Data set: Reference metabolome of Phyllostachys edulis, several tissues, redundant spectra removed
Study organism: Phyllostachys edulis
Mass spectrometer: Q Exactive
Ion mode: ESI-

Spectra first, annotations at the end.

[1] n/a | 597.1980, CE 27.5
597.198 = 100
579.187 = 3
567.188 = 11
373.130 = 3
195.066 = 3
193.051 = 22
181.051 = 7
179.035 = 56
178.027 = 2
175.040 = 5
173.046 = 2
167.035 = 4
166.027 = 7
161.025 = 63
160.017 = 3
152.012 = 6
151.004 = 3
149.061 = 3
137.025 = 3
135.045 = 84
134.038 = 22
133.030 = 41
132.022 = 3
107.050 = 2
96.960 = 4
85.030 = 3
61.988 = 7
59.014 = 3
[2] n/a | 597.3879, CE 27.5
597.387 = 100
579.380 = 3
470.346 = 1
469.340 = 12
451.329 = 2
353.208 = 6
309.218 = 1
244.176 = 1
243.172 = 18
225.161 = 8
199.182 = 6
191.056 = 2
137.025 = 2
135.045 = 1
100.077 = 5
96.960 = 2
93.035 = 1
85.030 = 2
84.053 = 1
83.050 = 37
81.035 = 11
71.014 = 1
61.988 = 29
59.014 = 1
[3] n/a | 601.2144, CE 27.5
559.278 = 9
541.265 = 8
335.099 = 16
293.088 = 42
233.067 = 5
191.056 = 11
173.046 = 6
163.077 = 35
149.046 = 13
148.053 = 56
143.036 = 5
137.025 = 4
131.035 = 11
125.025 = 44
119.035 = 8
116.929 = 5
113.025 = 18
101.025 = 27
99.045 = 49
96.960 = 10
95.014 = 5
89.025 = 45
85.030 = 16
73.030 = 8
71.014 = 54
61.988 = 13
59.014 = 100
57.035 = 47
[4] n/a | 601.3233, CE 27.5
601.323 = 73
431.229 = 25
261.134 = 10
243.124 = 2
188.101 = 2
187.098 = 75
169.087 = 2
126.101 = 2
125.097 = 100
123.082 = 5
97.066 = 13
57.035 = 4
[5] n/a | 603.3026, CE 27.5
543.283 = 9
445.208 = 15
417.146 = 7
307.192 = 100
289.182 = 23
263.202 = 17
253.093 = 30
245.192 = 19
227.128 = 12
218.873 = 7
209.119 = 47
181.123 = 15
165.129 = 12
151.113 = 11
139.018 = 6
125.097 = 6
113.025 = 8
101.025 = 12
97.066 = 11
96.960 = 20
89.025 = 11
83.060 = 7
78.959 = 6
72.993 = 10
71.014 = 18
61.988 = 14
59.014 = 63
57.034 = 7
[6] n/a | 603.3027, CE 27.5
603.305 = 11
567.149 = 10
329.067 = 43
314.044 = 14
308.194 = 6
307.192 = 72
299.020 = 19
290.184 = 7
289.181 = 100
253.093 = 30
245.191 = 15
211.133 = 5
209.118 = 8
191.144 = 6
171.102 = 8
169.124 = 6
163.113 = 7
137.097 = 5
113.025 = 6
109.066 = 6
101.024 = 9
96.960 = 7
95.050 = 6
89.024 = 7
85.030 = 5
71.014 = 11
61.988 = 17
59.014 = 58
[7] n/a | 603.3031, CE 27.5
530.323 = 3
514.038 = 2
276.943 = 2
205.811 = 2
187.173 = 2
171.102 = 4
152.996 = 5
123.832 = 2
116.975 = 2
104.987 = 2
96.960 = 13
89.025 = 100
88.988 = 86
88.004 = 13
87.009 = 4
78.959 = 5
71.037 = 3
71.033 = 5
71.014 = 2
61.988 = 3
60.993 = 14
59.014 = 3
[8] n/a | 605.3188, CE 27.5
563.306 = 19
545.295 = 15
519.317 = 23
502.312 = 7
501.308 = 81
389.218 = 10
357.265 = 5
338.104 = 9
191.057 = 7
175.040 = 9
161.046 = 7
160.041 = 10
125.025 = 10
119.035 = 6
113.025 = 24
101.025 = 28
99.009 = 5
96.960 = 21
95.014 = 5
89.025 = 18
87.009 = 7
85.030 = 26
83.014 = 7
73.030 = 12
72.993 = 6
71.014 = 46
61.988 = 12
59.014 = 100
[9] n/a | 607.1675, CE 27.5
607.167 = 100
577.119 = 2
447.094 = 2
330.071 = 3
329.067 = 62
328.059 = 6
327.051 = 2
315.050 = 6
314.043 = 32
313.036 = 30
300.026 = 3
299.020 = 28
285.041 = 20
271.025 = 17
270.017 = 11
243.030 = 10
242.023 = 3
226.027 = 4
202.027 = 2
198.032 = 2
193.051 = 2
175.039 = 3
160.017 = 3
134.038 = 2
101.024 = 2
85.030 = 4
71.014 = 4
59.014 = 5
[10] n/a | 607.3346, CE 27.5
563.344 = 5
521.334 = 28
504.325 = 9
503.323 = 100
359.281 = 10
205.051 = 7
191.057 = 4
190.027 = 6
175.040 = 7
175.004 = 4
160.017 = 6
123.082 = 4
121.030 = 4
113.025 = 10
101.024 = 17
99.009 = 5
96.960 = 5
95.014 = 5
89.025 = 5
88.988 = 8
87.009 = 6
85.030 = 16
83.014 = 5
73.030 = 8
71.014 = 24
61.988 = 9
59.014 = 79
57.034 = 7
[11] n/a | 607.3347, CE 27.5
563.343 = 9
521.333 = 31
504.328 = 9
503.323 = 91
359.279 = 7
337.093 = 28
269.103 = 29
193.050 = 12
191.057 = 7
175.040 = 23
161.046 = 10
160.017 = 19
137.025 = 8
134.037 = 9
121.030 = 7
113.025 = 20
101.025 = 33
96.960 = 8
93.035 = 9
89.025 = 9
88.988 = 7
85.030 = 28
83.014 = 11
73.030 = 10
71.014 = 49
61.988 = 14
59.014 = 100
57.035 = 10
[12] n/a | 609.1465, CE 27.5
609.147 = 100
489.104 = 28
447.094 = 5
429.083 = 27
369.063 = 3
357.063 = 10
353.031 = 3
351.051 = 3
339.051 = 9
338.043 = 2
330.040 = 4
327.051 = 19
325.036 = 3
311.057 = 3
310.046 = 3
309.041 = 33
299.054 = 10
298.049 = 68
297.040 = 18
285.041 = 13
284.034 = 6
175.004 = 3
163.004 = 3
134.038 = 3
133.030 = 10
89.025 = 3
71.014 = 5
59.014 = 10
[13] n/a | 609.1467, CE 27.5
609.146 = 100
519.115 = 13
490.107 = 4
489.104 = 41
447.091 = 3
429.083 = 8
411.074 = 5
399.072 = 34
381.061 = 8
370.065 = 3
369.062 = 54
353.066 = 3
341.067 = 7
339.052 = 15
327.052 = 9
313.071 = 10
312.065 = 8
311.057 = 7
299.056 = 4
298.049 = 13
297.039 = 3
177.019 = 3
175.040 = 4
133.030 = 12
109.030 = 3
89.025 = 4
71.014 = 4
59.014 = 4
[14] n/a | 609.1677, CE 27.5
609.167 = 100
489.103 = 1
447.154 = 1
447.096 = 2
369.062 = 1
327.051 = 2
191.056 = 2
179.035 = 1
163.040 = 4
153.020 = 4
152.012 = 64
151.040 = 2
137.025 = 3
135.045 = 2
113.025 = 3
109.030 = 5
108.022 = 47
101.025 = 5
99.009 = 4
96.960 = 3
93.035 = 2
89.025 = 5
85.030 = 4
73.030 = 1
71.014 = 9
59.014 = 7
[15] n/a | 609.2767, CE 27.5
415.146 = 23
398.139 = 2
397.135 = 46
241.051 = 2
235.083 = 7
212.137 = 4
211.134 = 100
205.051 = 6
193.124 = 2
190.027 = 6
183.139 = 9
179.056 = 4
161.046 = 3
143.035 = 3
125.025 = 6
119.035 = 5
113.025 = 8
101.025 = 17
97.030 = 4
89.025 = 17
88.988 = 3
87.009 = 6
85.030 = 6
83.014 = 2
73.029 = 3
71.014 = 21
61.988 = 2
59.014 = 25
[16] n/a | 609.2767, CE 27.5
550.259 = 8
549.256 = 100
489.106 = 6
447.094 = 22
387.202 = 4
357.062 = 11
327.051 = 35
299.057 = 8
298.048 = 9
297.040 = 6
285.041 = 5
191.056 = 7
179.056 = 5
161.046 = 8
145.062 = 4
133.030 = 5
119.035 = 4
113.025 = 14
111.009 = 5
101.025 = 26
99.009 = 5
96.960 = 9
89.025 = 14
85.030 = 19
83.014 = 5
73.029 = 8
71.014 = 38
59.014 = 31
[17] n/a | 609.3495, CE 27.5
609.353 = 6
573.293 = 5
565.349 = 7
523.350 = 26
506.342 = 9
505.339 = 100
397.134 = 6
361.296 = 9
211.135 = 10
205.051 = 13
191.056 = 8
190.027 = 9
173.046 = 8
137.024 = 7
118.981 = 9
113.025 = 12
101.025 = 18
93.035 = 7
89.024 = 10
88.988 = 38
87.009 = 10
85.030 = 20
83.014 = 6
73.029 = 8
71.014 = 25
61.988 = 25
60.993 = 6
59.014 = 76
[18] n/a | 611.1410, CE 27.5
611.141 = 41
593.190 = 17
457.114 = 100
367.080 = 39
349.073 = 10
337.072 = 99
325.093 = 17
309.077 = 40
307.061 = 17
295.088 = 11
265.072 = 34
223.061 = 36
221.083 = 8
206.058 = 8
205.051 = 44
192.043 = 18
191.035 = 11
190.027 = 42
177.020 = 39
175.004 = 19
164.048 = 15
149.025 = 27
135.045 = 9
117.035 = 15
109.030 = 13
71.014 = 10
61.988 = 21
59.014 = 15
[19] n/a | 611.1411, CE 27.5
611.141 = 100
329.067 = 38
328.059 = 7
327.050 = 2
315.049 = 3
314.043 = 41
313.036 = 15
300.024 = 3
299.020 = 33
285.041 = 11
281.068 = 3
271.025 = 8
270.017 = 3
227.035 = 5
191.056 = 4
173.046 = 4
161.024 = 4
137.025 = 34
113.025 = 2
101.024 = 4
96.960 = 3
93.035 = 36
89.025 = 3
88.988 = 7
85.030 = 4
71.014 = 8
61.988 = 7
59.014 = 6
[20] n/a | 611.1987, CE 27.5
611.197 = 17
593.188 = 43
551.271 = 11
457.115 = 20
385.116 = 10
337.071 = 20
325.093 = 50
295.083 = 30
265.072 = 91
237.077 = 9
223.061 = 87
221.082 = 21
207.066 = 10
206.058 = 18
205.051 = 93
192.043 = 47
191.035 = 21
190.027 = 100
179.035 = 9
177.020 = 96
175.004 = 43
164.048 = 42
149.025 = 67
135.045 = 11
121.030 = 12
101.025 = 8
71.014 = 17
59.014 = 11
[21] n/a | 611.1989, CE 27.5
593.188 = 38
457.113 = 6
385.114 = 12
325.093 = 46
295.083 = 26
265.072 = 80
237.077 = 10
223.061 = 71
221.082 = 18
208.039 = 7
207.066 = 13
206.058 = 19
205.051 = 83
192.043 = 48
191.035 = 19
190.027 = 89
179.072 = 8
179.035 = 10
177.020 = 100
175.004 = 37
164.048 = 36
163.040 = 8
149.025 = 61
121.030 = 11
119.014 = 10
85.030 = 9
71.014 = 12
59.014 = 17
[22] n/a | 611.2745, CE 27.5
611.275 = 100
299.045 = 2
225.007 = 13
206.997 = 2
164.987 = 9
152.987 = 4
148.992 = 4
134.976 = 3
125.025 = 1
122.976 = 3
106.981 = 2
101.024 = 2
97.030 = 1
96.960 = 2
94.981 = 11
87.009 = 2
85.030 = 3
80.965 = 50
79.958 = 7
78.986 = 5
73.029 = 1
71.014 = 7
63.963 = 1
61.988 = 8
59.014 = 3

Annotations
1 (597.1980): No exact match. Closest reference: 4-(acetyloxy)-2,3-bis[(4-hydroxy-3-methoxyphenyl)methyl]butyl (2E)-3-(3,4-dihydroxyphenyl)prop-2-enoate, COc1cc(CC(COC(C)=O)C(COC(=O)C=Cc2ccc(O)c(O)c2)Cc2ccc(O)c(OC)c2)ccc1O ([M-H]- 565.2079), shifted by +31.9898 (+O2). 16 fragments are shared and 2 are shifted. Ion C31H33O12-, neutral C31H34O12. The link is tentative.
2 (597.3879): The ion is C30H53N4O8-. Class: Fatty Acyls. Confidence 1.00.
3 (601.2144): The ion is C27H37O15-.
4 (601.3233): The ion is C30H49O12-.
5 (603.3026): The ion is C29H47O13-. Confidence 0.96.
6 (603.3027): The ion is C29H47O13-.
7 (603.3031): No annotation.
8 (605.3188): The ion is C29H49O13-.
9 (607.1675): Ion C28H31O15-, likely [M-H]- of C28H32O15; structure open.
10 (607.3346): Ion C29H51O13-, likely [M-H]- of C29H52O13; structure open.
11 (607.3347): The ion is C29H51O13-.
12 (609.1465): Level 3: C27H30O16 | [M-H]- | O=c1cc(-c2ccc(O)c(O)c2)oc2c(C3OC(CO)C(O)C(O)C3OC3OC(CO)C(O)C(O)C3O)c(O)cc(O)c12 or isomer. Class: Phenylpropanoids and polyketides / Flavonoids.
13 (609.1467): Tentative: Luteolin 6-C-glucoside 8-C-arabinoside (C27H30O16, [M-H]-), O=c1cc(-c2ccc(O)c(O)c2)oc2c(C3OC(CO)C(O)C(O)C3O)c(O)c(C3OC(CO)C(O)C(O)C3O)c(O)c12, or a close isomer.
14 (609.1677): Best ion formula, uncertain: C24H33O18-. Class: Organooxygen compounds.
15 (609.2767): The ion is C27H45O15-. Confidence 0.98.
16 (609.2767): The ion is C27H45O15-.
17 (609.3495): The ion is C29H53O13-. Confidence 0.95.
18 (611.1410): The ion is C30H27O14-. Confidence 0.99.
19 (611.1411): The ion is C30H27O14-.
20 (611.1987): Ion C28H35O15-, likely [M-H]- of C28H36O15; structure open. Confidence 0.97.
Ranked candidates for C28H36O15 [M-H]-: COc1cc(C=CC(=O)OCC2OC(OC3OC=CC4(O)C(O)CC(C)(OC(C)=O)C34)C(O)C(O)C2O)cc(OC)c1O 30%; COC(=O)C1=COC(OC2OC(COC(=O)C=Cc3cc(OC)c(O)c(OC)c3)C(O)C(O)C2O)C2C1C(O)CC2(C)O (in silico) 3%; COc1cc(C=CC(=O)OCC2OC(OCC(O)C(O)c3cc(OC)c(O)c(OC)c3)C(O)C(O)C2O)cc(OC)c1O (in silico) 3%; none of these 64%
21 (611.1989): Ion C28H35O15-, likely [M-H]- of C28H36O15; structure open.
Ranked candidates for C28H36O15 [M-H]-: COc1cc(C=CC(=O)OCC2OC(OC3OC=CC4(O)C(O)CC(C)(OC(C)=O)C34)C(O)C(O)C2O)cc(OC)c1O 30%; COC(=O)C1=COC(OC2OC(COC(=O)C=Cc3cc(OC)c(O)c(OC)c3)C(O)C(O)C2O)C2C1C(O)CC2(C)O (in silico) 3%; COc1cc(C=CC(=O)OCC2OC(OCC(O)C(O)c3cc(OC)c(O)c(OC)c3)C(O)C(O)C2O)cc(OC)c1O (in silico) 3%; none of these 64%
22 (611.2745): The ion is C27H47O13S-. Confidence 0.93.
